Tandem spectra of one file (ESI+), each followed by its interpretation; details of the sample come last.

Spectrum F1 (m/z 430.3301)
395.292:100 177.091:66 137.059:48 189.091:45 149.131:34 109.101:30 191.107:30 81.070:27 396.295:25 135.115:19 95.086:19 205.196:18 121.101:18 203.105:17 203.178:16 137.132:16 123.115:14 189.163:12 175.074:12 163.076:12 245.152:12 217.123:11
C27H44NO3+; most likely C27H40O3 as [M+NH4]+. No structure assigned. Likely class: Prenol lipids. Eluted at 714 s.
Assigned peaks: 395.292: C27H39O2+; 217.123: C14H17O2+; 203.178: C15H23+; 191.107: C12H15O2+; 189.163: C14H21+; 189.091: C12H13O2+; 177.091: C11H13O2+; 175.074: C11H11O2+; 137.132: C10H17+; 137.059: C8H9O2+; 109.101: C8H13+; 95.086: C7H11+; 81.070: C6H9+
Structure candidates for C27H40O3 [M+NH4]+, most likely first: CC(C)=CC(O)CC(C)=CCCC(C)=CCCC1(C)CCc2cc(O)cc(C)c2O1, p=0.10; CC(=CCCC1(C)CCc2cc(O)cc(C)c2O1)CCC=C(C)CCC1OC1(C)C, p=0.04; none of these, p=0.86

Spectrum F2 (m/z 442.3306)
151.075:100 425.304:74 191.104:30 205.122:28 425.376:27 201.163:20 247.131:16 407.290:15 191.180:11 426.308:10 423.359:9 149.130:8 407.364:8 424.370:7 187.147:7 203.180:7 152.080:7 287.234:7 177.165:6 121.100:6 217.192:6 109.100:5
C28H44NO3+; most likely C28H40O3 as [M+NH4]+. No structure assigned. Eluted at 718 s.
Assigned peaks: 425.304: C28H41O3+; 205.122: C13H17O2+; 201.163: C15H21+; 187.147: C14H19+; 151.075: C9H11O2+

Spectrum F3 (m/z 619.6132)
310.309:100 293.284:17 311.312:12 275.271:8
Ion formula C40H79N2O2+; adduct and structure open. Eluted at 741 s.
Assigned peaks: 310.309: C20H40NO+; 293.284: C20H37O+

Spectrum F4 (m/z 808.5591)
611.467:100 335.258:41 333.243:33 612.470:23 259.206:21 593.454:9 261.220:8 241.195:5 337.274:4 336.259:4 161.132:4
No annotation. Eluted at 747 s.

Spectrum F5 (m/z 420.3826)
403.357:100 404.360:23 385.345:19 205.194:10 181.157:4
Ion formula C27H50NO2+; adduct and structure open. Eluted at 753 s.
Assigned peaks: 403.357: C27H47O2+; 385.345: C27H45O+; 205.194: C15H25+

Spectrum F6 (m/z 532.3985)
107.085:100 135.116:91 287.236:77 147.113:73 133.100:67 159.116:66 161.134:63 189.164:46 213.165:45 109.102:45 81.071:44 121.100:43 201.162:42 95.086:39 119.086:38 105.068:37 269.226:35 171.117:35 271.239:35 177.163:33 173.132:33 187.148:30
C32H54NO5+; most likely C32H50O5 as [M+NH4]+. No structure assigned. Eluted at 757 s.
Assigned peaks: 287.236: C20H31O+; 269.226: C20H29+; 189.164: C14H21+; 187.148: C14H19+; 177.163: C13H21+; 173.132: C13H17+; 171.117: C13H15+; 159.116: C12H15+; 107.085: C8H11+; 95.086: C7H11+

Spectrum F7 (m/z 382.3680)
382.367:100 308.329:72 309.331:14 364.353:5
Ion formula C24H48NO2+; adduct and structure open. Eluted at 764 s.
Assigned peaks: 382.367: precursor; 308.329: C21H42N+

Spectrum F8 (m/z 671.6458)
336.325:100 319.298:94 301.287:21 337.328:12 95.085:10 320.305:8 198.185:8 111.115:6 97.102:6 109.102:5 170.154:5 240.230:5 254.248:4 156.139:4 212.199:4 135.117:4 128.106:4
Ion formula C44H83N2O2+; adduct and structure open. Eluted at 772 s.
Assigned peaks: 336.325: C22H42NO+; 319.298: C22H39O+; 254.248: C16H32NO+; 198.185: C12H24NO+; 170.154: C10H20NO+; 156.139: C9H18NO+; 128.106: C7H14NO+; 97.102: C7H13+; 95.085: C7H11+

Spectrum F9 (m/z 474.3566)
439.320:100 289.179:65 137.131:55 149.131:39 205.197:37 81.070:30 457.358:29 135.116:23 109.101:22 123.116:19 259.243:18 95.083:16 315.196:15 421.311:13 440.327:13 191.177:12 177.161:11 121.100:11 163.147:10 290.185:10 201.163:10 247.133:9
C29H48NO4+; most likely C29H44O4 as [M+NH4]+. No structure assigned. Eluted at 773 s.
Assigned peaks: 440.327: C29H44O3+•; 439.320: C29H43O3+; 421.311: C29H41O2+; 289.179: C18H25O3+; 201.163: C15H21+; 163.147: C12H19+; 137.131: C10H17+; 109.101: C8H13+; 81.070: C6H9+

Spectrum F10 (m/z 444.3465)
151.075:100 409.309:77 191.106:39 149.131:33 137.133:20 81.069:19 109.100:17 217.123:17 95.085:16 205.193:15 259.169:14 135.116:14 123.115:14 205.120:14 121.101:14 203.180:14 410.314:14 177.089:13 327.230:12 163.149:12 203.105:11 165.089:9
C28H46NO3+; most likely C28H42O3 as [M+NH4]+. No structure assigned. Likely class: Prenol lipids. Eluted at 774 s.
Assigned peaks: 409.309: C28H41O2+; 327.230: C22H31O2+; 259.169: C17H23O2+; 217.123: C14H17O2+; 203.105: C13H15O2+; 191.106: C12H15O2+; 163.149: C12H19+; 151.075: C9H11O2+; 137.133: C10H17+; 109.100: C8H13+; 95.085: C7H11+; 81.069: C6H9+

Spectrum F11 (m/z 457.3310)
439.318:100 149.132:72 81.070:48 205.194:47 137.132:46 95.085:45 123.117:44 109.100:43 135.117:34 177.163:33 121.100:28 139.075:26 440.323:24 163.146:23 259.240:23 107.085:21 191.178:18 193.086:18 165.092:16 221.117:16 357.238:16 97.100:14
Ion formula C29H45O4+; adduct and structure open. Eluted at 781 s.
Assigned peaks: 439.318: C29H43O3+; 221.117: C13H17O3+; 205.194: C15H25+; 193.086: C11H13O3+; 191.178: C14H23+; 177.163: C13H21+; 139.075: C8H11O2+; 137.132: C10H17+; 109.100: C8H13+; 107.085: C8H11+; 97.100: C7H13+; 95.085: C7H11+; 81.070: C6H9+

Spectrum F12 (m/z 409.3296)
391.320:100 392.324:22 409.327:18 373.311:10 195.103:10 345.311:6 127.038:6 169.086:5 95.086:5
C25H45O4+; most likely C25H44O4 as [M+H]+. No structure assigned. Eluted at 816 s.
Assigned peaks: 409.327: precursor; 391.320: C25H43O3+; 373.311: C25H41O2+; 169.086: C9H13O3+; 95.086: C7H11+

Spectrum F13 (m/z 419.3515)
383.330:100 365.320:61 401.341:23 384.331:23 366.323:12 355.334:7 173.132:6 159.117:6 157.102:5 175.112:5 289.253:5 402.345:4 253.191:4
C27H47O3+; most likely C27H46O3 as [M+H]+. No structure assigned. Likely class: Steroids and steroid derivatives. Eluted at 819 s.
Assigned peaks: 401.341: C27H45O2+; 383.330: C27H43O+; 365.320: C27H41+; 355.334: C26H43+; 289.253: C20H33O+; 175.112: C12H15O+; 173.132: C13H17+; 159.117: C12H15+; 157.102: C12H13+

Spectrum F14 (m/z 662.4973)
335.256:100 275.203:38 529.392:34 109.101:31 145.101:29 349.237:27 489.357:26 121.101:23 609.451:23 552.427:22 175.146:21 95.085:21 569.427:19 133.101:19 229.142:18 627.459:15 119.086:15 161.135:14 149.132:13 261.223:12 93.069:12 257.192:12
Ion formula C39H68NO7+; adduct and structure open. Eluted at 830 s.
Assigned peaks: 627.459: C39H63O6+; 609.451: C39H61O5+; 569.427: C32H59NO7+•; 529.392: C36H51NO2+•; 489.357: C30H49O5+; 349.237: C21H33O4+; 335.256: C21H35O3+; 145.101: C11H13+; 119.086: C9H11+; 109.101: C8H13+; 95.085: C7H11+

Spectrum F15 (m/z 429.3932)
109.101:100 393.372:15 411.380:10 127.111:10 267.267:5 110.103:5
C26H53O4+; most likely C26H52O4 as [M+H]+. No structure assigned. Likely class: Fatty Acyls. Eluted at 858 s.
Assigned peaks: 393.372: C26H49O2+; 267.267: C18H35O+; 127.111: C8H15O+; 109.101: C8H13+

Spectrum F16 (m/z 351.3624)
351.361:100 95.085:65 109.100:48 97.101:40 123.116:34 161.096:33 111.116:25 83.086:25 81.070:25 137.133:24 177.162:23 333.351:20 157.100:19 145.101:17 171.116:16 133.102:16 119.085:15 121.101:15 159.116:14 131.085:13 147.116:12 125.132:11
Ion formula C24H47O+; adduct and structure open. Another ion of the same compound would help confirm this. Eluted at 868 s.
Assigned peaks: 351.361: precursor; 333.351: C24H45+; 137.133: C10H17+; 125.132: C9H17+; 111.116: C8H15+; 109.100: C8H13+; 97.101: C7H13+; 95.085: C7H11+; 83.086: C6H11+; 81.070: C6H9+

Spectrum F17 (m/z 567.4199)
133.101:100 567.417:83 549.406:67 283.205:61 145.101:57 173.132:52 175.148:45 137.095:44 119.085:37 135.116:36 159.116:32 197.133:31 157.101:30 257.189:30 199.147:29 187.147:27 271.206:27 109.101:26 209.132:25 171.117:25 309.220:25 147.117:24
Ion formula C40H55O2+; adduct and structure open. Likely class: Prenol lipids. Eluted at 872 s.
Assigned peaks: 567.417: precursor; 549.406: C40H53O+; 309.220: C22H29O+; 283.205: C20H27O+; 271.206: C19H27O+; 257.189: C18H25O+; 209.132: C16H17+; 199.147: C15H19+; 197.133: C15H17+; 187.147: C14H19+; 175.148: C13H19+; 173.132: C13H17+; 171.117: C13H15+; 159.116: C12H15+; 157.101: C12H13+; 147.117: C11H15+; 145.101: C11H13+; 137.095: C9H13O+; 119.085: C9H11+; 109.101: C8H13+

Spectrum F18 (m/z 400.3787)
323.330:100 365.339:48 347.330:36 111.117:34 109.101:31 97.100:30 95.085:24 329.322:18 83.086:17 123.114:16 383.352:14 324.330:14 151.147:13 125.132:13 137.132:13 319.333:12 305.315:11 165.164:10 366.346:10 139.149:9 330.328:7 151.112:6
Ion formula C24H50NO3+; adduct and structure open. Eluted at 875 s.
Assigned peaks: 383.352: C24H47O3+; 365.339: C24H45O2+; 347.330: C24H43O+; 323.330: C22H43O+; 151.112: C10H15O+; 137.132: C10H17+; 125.132: C9H17+; 111.117: C8H15+; 109.101: C8H13+; 97.100: C7H13+; 95.085: C7H11+; 83.086: C6H11+

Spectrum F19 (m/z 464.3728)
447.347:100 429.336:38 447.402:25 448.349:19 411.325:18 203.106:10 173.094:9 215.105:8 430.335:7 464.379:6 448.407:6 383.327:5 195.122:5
C28H50NO4+; most likely C28H46O4 as [M+NH4]+. No structure assigned. Eluted at 888 s.
Assigned peaks: 447.347: C28H47O4+; 429.336: C28H45O3+; 411.325: C28H43O2+; 203.106: C13H15O2+
Structure candidates for C28H46O4 [M+NH4]+, most likely first: Cc1c(O)cc2c(c1C(=O)O)OC(C)(CCCC(C)CCCC(C)CCCC(C)C)CC2, p=0.18; Stoloniferone N, CC(C)C(C)CCC(C)C1CCC2C3CC4OC45CC(O)CC(=O)C5(C)C3C(O)CC12C, p=0.05; none of these, p=0.77

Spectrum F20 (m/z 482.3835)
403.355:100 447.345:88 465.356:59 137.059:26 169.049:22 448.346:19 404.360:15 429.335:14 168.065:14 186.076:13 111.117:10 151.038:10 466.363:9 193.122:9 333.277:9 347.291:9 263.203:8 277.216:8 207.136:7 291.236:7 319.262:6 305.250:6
C28H52NO5+; most likely C28H48O5 as [M+NH4]+. No structure assigned. Eluted at 894 s.
Assigned peaks: 465.356: C28H49O5+; 447.345: C28H47O4+; 429.335: C28H45O3+; 403.355: C27H47O2+; 333.277: C22H37O2+; 319.262: C21H35O2+; 277.216: C18H29O2+; 193.122: C12H17O2+; 186.076: C8H12NO4+; 169.049: C8H9O4+; 168.065: C8H10NO3+; 137.059: C8H9O2+; 111.117: C8H15+

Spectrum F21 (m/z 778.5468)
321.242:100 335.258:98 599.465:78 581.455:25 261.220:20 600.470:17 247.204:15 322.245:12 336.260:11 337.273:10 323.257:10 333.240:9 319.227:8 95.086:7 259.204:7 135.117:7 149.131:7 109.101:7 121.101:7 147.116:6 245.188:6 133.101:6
Head-group and chain ions give monogalactosyldiacylglycerol: MGDG 17:3_18:3, C44H72O10, [M+NH4]+. Eluted at 897 s.
Assigned peaks: 599.465: C38H63O5+; 581.455: C38H61O4+; 337.273: C21H37O3+; 335.258: C21H35O3+; 323.257: C20H35O3+; 321.242: C20H33O3+; 319.227: C20H31O3+; 261.220: C18H29O+; 259.204: C18H27O+; 247.204: C17H27O+; 147.116: C11H15+; 109.101: C8H13+; 95.086: C7H11+

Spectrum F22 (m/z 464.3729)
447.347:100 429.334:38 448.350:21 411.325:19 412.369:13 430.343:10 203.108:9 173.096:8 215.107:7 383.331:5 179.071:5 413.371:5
Ion formula C28H50NO4+; adduct and structure open. Eluted at 909 s.
Assigned peaks: 447.347: C28H47O4+; 429.334: C28H45O3+; 411.325: C28H43O2+; 383.331: C27H43O+; 215.107: C14H15O2+; 179.071: C10H11O3+; 173.096: C12H13O+

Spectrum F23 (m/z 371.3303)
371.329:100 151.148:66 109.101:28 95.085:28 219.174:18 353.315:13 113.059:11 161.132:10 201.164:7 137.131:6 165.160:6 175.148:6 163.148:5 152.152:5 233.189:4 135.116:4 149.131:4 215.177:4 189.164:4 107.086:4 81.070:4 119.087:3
Ion formula C26H43O+; adduct and structure open. Eluted at 913 s.
Assigned peaks: 371.329: precursor; 233.189: C16H25O+; 219.174: C15H23O+; 201.164: C15H21+; 189.164: C14H21+; 175.148: C13H19+; 163.148: C12H19+; 151.148: C11H19+; 137.131: C10H17+; 109.101: C8H13+; 107.086: C8H11+; 95.085: C7H11+; 81.070: C6H9+

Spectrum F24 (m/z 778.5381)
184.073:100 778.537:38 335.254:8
Fragments are those of a phosphatidylcholine. Mass fits PC 36:6, C44H76NO8P, as [M+H]+. Eluted at 916 s.
Assigned peaks: 778.537: precursor; 184.073: C5H15NO4P+

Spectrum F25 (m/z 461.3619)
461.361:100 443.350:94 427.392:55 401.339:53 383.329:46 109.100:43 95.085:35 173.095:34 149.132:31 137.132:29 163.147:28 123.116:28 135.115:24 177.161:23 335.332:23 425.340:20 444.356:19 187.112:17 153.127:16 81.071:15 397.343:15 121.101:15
Ion formula C29H49O4+; adduct and structure open. Eluted at 920 s.
Assigned peaks: 461.361: precursor; 443.350: C29H47O3+; 425.340: C29H45O2+; 401.339: C27H45O2+; 383.329: C27H43O+; 187.112: C13H15O+; 173.095: C12H13O+; 163.147: C12H19+; 153.127: C10H17O+; 137.132: C10H17+; 95.085: C7H11+

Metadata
Organism or sample type: Euphorbia hirta
Instrument: Maxis II q-TOF
Preparation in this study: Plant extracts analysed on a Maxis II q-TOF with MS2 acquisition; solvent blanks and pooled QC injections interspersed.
Dataset: Various plant parts
Tags: Euphorbia, LC-MS
